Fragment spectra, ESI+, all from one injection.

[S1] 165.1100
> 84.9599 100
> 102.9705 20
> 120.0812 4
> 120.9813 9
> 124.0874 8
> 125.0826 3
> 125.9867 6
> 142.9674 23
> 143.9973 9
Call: Unknown. Observed at 276 s.

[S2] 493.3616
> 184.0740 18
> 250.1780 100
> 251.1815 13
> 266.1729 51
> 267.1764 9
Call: No confident match or formula. Observed at 280 s.

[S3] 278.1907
> 58.0656 4 "C3H8N+ dimethyliminium"
> 81.0701 2
> 84.0810 11 "C5H10N+"
> 90.9768 1
> 91.0544 47 "C7H7+ benzyl/tropylium"
> 92.0578 3
> 105.0702 39 "C8H9+"
> 106.0735 3
> 117.0702 35 "C9H9+"
> 118.0736 3
> 129.0704 4 "C10H9+"
> 141.0706 2 "C11H9+"
> 149.0237 3
> 155.0859 10 "C12H11+"
> 156.0890 2
> 178.0784 4
> 179.0862 4 "C14H11+ (loss of C6H13N)"
> 191.0862 18 "C15H11+ (loss of C5H13N)"
> 192.0883 3
> 193.1020 1 "C15H13+ (loss of C5H11N)"
> 204.0943 2
> 205.1019 8 "C16H13+ (piece *C=C1c2ccccc2CCc2ccccc21)"
> 218.1095 7 "C17H14+•"
> 233.1328 48 "C18H17+ (loss of C2H7N)"
> 234.1362 9
> 278.1908 100 "C20H24N+ precursor"
Call: C20H23N, seen as [M+H]+. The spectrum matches Amitriptyline, c12ccccc1C(=CCCN(C)C)c1ccccc1CC2 (MSI level 2). Observed at 283 s.

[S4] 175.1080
> 56.0500 4 "C3H6N+"
> 58.0657 4
> 72.0811 20 "C4H10N+"
> 86.0602 32 "C4H8NO+ (loss of C3H7NO2)"
> 88.0217 9
> 102.0552 10 "C4H8NO2+ (loss of C3H7NO)"
> 130.0505 100 "C5H8NO3+ (loss of C2H7N)"
> 131.0538 7
> 147.1133 17 "C6H15N2O2+ (loss of CO)"
> 175.1082 20 "C7H15N2O3+ precursor"
Call: Ion formula C7H15N2O3+; adduct and structure open. Class: Carboxylic acids and derivatives. Observed at 291 s.

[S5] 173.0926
> 56.0500 6 "C3H6N+"
> 58.0657 31 "C3H8N+"
> 70.0655 5 "C4H8N+"
> 72.0811 8 "C4H10N+"
> 86.0602 10 "C4H8NO+ (loss of C3H5NO2)"
> 86.0966 13 "C5H12N+ (loss of C2HNO3)"
> 99.0919 8 "C5H11N2+ (loss of C2H2O3)"
> 101.1075 4
> 102.0552 46 "C4H8NO2+ (loss of C3H5NO)"
> 127.0870 4
> 130.0504 29 "C5H8NO3+ (loss of C2H5N)"
> 145.0976 100 "C6H13N2O2+ (loss of CO)"
> 146.1009 6
> 147.1133 5
> 173.0926 18 "C7H13N2O3+ precursor"
Call: C7H13N2O3+; most likely C7H12N2O3 as [M+H]+. No structure assigned. Observed at 294 s.
Candidates for C7H12N2O3 [M+H]+, with the chance of each: 2-(4-methyl-2-oxopiperazin-1-yl)acetic acid, CN1CCN(CC(=O)O)C(=O)C1 (0.10); 1,4-dimethyl-5-oxopiperazine-2-carboxylic acid, CN1CC(C(=O)O)N(C)CC1=O (0.04); other (0.86)

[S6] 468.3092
> 60.0813 6 "C3H10N+"
> 86.0966 20 "C5H12N+"
> 104.1072 92 "C5H14NO+"
> 105.1106 5
> 125.0003 7 "C2H6O4P+"
> 184.0740 100 "C5H15NO4P+"
> 185.0774 5
> 450.2983 5 "C22H45NO6P+ (loss of H2O)"
> 468.3090 11 "C22H47NO7P+ precursor"
Call: Lipid: LPC 14:0 (C22H46NO7P, [M+H]+). Observed at 295 s.

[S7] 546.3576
> 60.0813 6 "C3H10N+"
> 86.0966 23 "C5H12N+"
> 104.1072 88 "C5H14NO+"
> 105.1105 5
> 125.0003 9 "C2H6O4P+"
> 184.0739 100 "C5H15NO4P+"
> 185.0773 6
> 546.3577 4 "C28H53NO7P+ precursor"
Call: Fragments are those of a lysophosphatidylcholine. Mass fits LPC 20:3, C28H52NO7P, as [M+H]+. Observed at 307 s.

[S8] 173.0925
> 56.0500 6 "C3H6N+"
> 58.0656 32 "C3H8N+"
> 70.0655 4
> 72.0811 8 "C4H10N+"
> 86.0602 11 "C4H8NO+ (loss of C3H5NO2)"
> 86.0966 10 "C5H12N+ (loss of C2HNO3)"
> 99.0918 9 "C5H11N2+ (loss of C2H2O3)"
> 101.1075 5 "C5H13N2+ (loss of C2O3)"
> 102.0552 45 "C4H8NO2+ (loss of C3H5NO)"
> 130.0504 27 "C5H8NO3+ (loss of C2H5N)"
> 145.0976 100 "C6H13N2O2+ (loss of CO)"
> 146.1008 6
> 147.1132 5
> 173.0925 17 "C7H13N2O3+ precursor"
Call: C7H13N2O3+; most likely C7H12N2O3 as [M+H]+. No structure assigned. Class: Carboxylic acids and derivatives. Observed at 310 s.
Candidates for C7H12N2O3 [M+H]+, with the chance of each: 2-(4-methyl-2-oxopiperazin-1-yl)acetic acid, CN1CCN(CC(=O)O)C(=O)C1 (0.10); 1,4-dimethyl-5-oxopiperazine-2-carboxylic acid, CN1CC(C(=O)O)N(C)CC1=O (0.04); other (0.86)

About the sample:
Species: Mus musculus
Acquired on: Q Exactive
Study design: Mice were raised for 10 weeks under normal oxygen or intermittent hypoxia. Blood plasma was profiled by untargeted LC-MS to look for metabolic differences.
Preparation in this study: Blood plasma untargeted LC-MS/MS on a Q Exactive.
This injection: time: 10 weeks; material: blood plasma
Study: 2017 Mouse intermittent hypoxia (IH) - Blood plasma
Keywords: intermittent hypoxia, Blood plasma
MassIVE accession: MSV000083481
